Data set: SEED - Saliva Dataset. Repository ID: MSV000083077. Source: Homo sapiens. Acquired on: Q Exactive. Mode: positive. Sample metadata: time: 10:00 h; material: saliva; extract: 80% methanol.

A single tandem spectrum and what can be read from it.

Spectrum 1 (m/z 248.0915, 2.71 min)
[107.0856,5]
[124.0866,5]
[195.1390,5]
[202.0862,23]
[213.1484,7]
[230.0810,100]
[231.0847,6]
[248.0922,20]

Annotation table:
1 (248.0915): Ion formula C13H14NO4+; adduct and structure open.
Fragment ions: 107.0856 C8H11+ (loss of C5H3NO4) | 202.0862 C12H12NO2+ (loss of CH2O2) | 230.0810 C13H12NO3+ (loss of H2O) | 248.0922 C13H14NO4+ precursor
